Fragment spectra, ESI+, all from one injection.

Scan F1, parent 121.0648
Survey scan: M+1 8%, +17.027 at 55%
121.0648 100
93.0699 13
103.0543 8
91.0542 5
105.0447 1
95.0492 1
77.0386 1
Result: Composition C8H9O+; not identified further. Estimated probability 1.00. Eluted at 0.4 min. Collision energy 30.
Peak formulas, by exact mass: 121.0648 C8H9O+ precursor; 103.0543 C8H7+ loss of H2O; 95.0492 C6H7O+ loss of C2H2; 93.0699 C7H9+ loss of CO; 91.0542 C7H7+ loss of CH2O; 77.0386 C6H5+ loss of C2H4O

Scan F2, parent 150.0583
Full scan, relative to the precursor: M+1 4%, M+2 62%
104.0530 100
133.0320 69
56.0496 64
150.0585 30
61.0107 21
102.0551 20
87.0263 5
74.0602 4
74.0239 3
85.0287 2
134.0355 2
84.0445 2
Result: Level 2: Methionine | C5H11NO2S | [M+H]+ | CSCCC(N)C(=O)O. Belongs to Organic acids and derivatives / Carboxylic acids and derivatives. Eluted at 0.5 min. Collision energy 30.
Peak formulas, by exact mass: 150.0585 C5H12NO2S+ precursor; 133.0320 C5H9O2S+ loss of NH3; 104.0530 C4H10NS+ loss of CH2O2; 102.0551 C4H8NO2+ loss of CH4S; 87.0263 C4H7S+ loss of CH5NO2; 85.0287 C4H5O2+ loss of CH7NS; 84.0445 C4H6NO+ loss of CH6OS; 74.0602 C3H8NO+ loss of C2H4OS; 74.0239 C2H4NO2+ loss of C3H8S; 61.0107 C2H5S+ loss of C3H7NO2; 56.0496 C3H6N+ loss of C2H6O2S

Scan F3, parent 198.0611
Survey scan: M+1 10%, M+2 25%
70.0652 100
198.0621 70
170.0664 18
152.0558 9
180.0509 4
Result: Precursor ion composition C5H12NO7+; no structure assigned. Eluted at 0.4 min. Collision energy 30.
Peak formulas, by exact mass: 198.0621 C5H12NO7+ precursor; 170.0664 C4H12NO6+ loss of CO; 152.0558 C4H10NO5+ loss of CH2O2

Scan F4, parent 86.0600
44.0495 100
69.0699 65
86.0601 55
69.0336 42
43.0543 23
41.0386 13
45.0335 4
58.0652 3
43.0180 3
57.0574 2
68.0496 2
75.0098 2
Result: C4H8NO+; most likely C4H7NO as [M+H]+. No structure assigned. Estimated probability 0.98. Eluted at 0.5 min. Collision energy 30.
Peak formulas, by exact mass: 86.0601 C4H8NO+ precursor; 69.0336 C4H5O+ loss of NH3; 44.0495 C2H6N+ loss of C2H2O; 43.0543 C3H7+ loss of HNCO; 41.0386 C3H5+ loss of CH3NO

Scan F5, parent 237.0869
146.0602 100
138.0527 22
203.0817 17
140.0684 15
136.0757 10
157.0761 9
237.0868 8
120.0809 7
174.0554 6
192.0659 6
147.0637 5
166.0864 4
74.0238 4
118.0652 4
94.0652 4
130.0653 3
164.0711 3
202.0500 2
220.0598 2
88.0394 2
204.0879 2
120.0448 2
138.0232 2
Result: C11H13N2O4+; most likely C11H12N2O4 as [M+H]+. No structure assigned. Estimated probability 0.92. Eluted at 0.6 min. Collision energy 30.
Candidates for C11H12N2O4 [M+H]+, with the chance of each: O=C(O)C1CC2(OO)c3ccccc3NC2N1 (0.21); NC(CC12OOC1Nc1ccccc12)C(=O)O (0.11); Formylkynurenine, NC(CC(=O)c1ccccc1NC=O)C(=O)O (0.08); O=C(O)C1CC2c3ccccc3N(O)C2(O)N1 (0.07); 2-amino-3-[(3S)-3-hydroperoxyindol-3-yl]propanoic acid, NC(CC1(OO)C=Nc2ccccc21)C(=O)O (0.06); other (0.47)
Peak formulas, by exact mass: 237.0868 C11H13N2O4+ precursor; 192.0659 C10H10NO3+ loss of CH3NO; 174.0554 C10H8NO2+ loss of CH5NO2; 166.0864 C9H12NO2+ loss of C2HNO2; 157.0761 C10H9N2+ loss of CH4O4; 146.0602 C9H8NO+ loss of C2H5NO3; 136.0757 C8H10NO+; 120.0809 C8H10N+; 118.0652 C8H8N+; 74.0238 C2H4NO2+

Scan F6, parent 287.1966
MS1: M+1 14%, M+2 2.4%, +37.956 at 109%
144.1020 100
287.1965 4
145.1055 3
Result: Composition C14H27N2O4+; not identified further. Likely class: Carboxylic acids and derivatives. Estimated probability 0.98. Eluted at 0.4 min. Collision energy 30.
Peak formulas, by exact mass: 287.1965 C14H27N2O4+ precursor; 144.1020 C7H14NO2+

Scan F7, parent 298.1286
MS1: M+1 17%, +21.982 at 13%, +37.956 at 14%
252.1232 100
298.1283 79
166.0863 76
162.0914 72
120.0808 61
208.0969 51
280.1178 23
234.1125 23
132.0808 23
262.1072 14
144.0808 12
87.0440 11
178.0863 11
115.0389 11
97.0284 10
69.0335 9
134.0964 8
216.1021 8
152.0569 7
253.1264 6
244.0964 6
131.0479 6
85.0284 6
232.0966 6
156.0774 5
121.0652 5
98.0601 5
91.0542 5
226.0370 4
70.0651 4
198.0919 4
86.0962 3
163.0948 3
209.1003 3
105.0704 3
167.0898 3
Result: C14H20NO6+; most likely C14H19NO6 as [M+H]+. No structure assigned. Likely class: Carboxylic acids and derivatives. Estimated probability 0.98. Eluted at 0.6 min. Collision energy 30.
Candidates for C14H19NO6 [M+H]+, with the chance of each: O=C(O)C(Cc1ccccc1)NC1OC(CO)C(O)C1O (0.11); O=C(O)C(Cc1ccccc1)NC1OCC(O)C(O)C1O (in silico) (0.06); O=C(O)C(Cc1ccccc1)NCC1(O)OCC(O)C1O (0.04); O=C(O)C(Cc1ccccc1)NCC(=O)C(O)C(O)CO (0.04); other (0.75)
Peak formulas, by exact mass: 298.1283 C14H20NO6+ precursor; 280.1178 C14H18NO5+ loss of H2O; 262.1072 C14H16NO4+ loss of 2 H2O; 252.1232 C13H18NO4+ loss of CH2O2; 244.0964 C14H14NO3+ loss of 3 H2O; 234.1125 C13H16NO3+ loss of CH2O2 + H2O; 232.0966 C13H14NO3+ loss of CH6O3; 216.1021 C13H14NO2+ loss of CH6O4; 208.0969 C11H14NO3+ loss of C3H6O3; 178.0863 C10H12NO2+; 166.0863 C9H12NO2+; 162.0914 C10H12NO+; 144.0808 C10H10N+; 134.0964 C9H12N+; 132.0808 C9H10N+; 121.0652 C8H9O+; 120.0808 C8H10N+; 115.0389 C5H7O3+; 98.0601 C5H8NO+; 97.0284 C5H5O2+; 91.0542 C7H7+; 87.0440 C4H7O2+; 85.0284 C4H5O2+; 69.0335 C4H5O+

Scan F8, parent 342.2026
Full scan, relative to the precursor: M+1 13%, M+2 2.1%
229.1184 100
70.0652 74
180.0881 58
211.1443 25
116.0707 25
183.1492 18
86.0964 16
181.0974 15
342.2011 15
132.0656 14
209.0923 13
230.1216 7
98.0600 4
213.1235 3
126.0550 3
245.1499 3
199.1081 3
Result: C16H28N3O5+; most likely C16H27N3O5 as [M+H]+. No structure assigned. Likely class: Carboxylic acids and derivatives. Estimated probability 1.00. Eluted at 0.6 min. Collision energy 30.
Candidates for C16H27N3O5 [M+H]+, with the chance of each: CC(C)CC(N)C(=O)N1CCCC1C(=O)N1CC(O)CC1C(=O)O (0.09); CCC(C)C(N)C(=O)N1CCCC1C(=O)N1CC(O)CC1C(=O)O (in silico) (0.03); other (0.88)
Peak formulas, by exact mass: 342.2011 C16H28N3O5+ precursor; 229.1184 C10H17N2O4+; 211.1443 C11H19N2O2+; 209.0923 C10H13N2O3+; 183.1492 C10H19N2O+; 181.0974 C9H13N2O2+; 132.0656 C5H10NO3+; 116.0707 C5H10NO2+; 86.0964 C5H12N+; 70.0652 C4H8N+

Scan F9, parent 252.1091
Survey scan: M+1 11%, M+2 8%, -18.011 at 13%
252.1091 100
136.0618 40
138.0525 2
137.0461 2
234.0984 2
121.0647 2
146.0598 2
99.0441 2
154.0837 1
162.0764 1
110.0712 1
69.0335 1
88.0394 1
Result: C10H14N5O3+; most likely C10H13N5O3 as [M+H]+. No structure assigned. Estimated probability 0.97. Eluted at 0.6 min. Collision energy 30.
Candidates for C10H13N5O3 [M+H]+, with the chance of each: cordycepin, Nc1ncnc2c1ncn2C1OC(CO)CC1O (0.17); Deoxyadenosine, Nc1ncnc2c1ncn2C1CC(O)C(CO)O1 (0.03); other (0.80)
Peak formulas, by exact mass: 252.1091 C10H14N5O3+ precursor; 234.0984 C10H12N5O2+ loss of H2O; 137.0461 C5H5N4O+; 136.0618 C5H6N5+; 99.0441 C5H7O2+

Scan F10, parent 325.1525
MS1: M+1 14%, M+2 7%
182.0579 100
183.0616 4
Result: Composition C14H26KN2O4+; not identified further. This ion alone may not settle the call. Estimated probability 0.97. Eluted at 0.4 min. Collision energy 30.
Peak formulas, by exact mass: 182.0579 C7H13KNO2+

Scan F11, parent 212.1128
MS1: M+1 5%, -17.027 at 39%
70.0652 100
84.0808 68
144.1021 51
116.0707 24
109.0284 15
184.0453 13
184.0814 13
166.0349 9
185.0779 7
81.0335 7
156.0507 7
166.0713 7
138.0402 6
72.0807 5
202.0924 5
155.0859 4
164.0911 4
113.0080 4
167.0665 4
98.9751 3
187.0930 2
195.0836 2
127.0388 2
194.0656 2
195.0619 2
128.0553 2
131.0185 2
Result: Best ion formula, uncertain: C7H18NO6+. Estimated probability 0.89. Eluted at 0.4 min. Collision energy 30.
Peak formulas, by exact mass: 184.0814 C5H14NO6+ loss of C2H4; 166.0713 C5H12NO5+ loss of C2H6O; 164.0911 C6H14NO4+ loss of CH4O2; 156.0507 C3H10NO6+ loss of C4H8; 109.0284 C6H5O2+; 81.0335 C5H5O+

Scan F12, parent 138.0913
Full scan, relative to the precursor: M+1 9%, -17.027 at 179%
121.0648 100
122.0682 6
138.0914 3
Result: Composition C8H12NO+; not identified further. Estimated probability 1.00. Eluted at 0.4 min. Collision energy 30.
Peak formulas, by exact mass: 138.0914 C8H12NO+ precursor; 121.0648 C8H9O+ loss of NH3

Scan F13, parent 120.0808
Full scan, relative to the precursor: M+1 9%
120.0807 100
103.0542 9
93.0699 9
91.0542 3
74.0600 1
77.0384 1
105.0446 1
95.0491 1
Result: Composition C8H10N+; not identified further. May be an in-source fragment. Estimated probability 1.00. Eluted at 0.5 min. Collision energy 30.
Peak formulas, by exact mass: 120.0807 C8H10N+ precursor; 103.0542 C8H7+ loss of NH3; 93.0699 C7H9+ loss of HCN; 91.0542 C7H7+ loss of CH3N; 77.0384 C6H5+ loss of C2H5N

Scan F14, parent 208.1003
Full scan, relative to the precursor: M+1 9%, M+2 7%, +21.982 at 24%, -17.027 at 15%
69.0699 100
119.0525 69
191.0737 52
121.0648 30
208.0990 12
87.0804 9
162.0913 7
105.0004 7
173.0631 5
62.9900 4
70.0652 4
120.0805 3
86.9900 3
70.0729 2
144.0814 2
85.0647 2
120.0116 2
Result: Composition C8H18NO3S+; not identified further. Likely class: Carboxylic acids and derivatives. Estimated probability 1.00. Eluted at 0.7 min. Collision energy 30.
Peak formulas, by exact mass: 208.0990 C8H18NO3S+ precursor; 191.0737 C8H15O3S+ loss of NH3; 173.0631 C8H13O2S+ loss of H2O + NH3; 121.0648 C8H9O+ loss of H9NO2S; 119.0525 C5H11OS+ loss of C3H7NO2; 105.0004 C3H5O2S+; 87.0804 C5H11O+; 70.0652 C4H8N+; 69.0699 C5H9+; 62.9900 CH3OS+

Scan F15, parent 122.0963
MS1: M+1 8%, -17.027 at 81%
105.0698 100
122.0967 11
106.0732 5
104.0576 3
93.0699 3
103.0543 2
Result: Composition C8H12N+; not identified further. Estimated probability 1.00. Eluted at 0.6 min. Collision energy 30.
Peak formulas, by exact mass: 122.0967 C8H12N+ precursor; 105.0698 C8H9+ loss of NH3

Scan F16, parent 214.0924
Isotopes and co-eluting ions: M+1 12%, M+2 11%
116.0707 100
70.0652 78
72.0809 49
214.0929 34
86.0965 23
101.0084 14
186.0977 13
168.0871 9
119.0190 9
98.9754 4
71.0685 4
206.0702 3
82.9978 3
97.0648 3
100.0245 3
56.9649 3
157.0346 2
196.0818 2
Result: Level 4: C6H16NO7+. Eluted at 0.4 min. Collision energy 30.
Peak formulas, by exact mass: 214.0929 C6H16NO7+ precursor; 168.0871 C5H14NO5+ loss of CH2O2

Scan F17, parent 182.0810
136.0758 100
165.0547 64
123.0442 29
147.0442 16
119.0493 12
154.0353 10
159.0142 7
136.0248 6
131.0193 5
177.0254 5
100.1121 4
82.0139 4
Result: [M+H]+, C9H11NO3, NC(Cc1ccc(O)cc1)C(=O)O, Tyrosine [level 2]. (Organic acids and derivatives / Carboxylic acids and derivatives). Eluted at 0.5 min. Collision energy 30.
Peak formulas, by exact mass: 165.0547 C9H9O3+ loss of NH3; 147.0442 C9H7O2+ loss of H2O + NH3; 136.0758 C8H10NO+ loss of CH2O2; 123.0442 C7H7O2+ loss of C2H5NO; 119.0493 C8H7O+ loss of CH5NO2

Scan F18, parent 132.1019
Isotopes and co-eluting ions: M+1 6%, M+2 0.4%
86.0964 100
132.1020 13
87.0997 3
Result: C6H14NO2+; most likely C6H13NO2 as [M+H]+. No structure assigned. Likely class: Carboxylic acids and derivatives. Estimated probability 0.99. Eluted at 0.5 min. Collision energy 30.
Candidates for C6H13NO2 [M+H]+, with the chance of each: Leucine, CC(C)CC(N)C(=O)O (0.28); Isoleucine, CCC(C)C(N)C(=O)O (0.08); other (0.64)
Peak formulas, by exact mass: 132.1020 C6H14NO2+ precursor; 86.0964 C5H12N+ loss of CH2O2

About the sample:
Species: Medicago sativa (alfalfa silage)
Acquired on: Thermo Orbitrap Exploris 120
Method: positive mode
Treatment: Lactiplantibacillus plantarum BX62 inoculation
Material: alfalfa silage
This injection: factor: BX62 inoculation; sample source: BX62 Silage; chromatography: Reversed phase; Phenomenex Kinetex HILIC (50 x 2.1 mm, 2.6 μm)
Data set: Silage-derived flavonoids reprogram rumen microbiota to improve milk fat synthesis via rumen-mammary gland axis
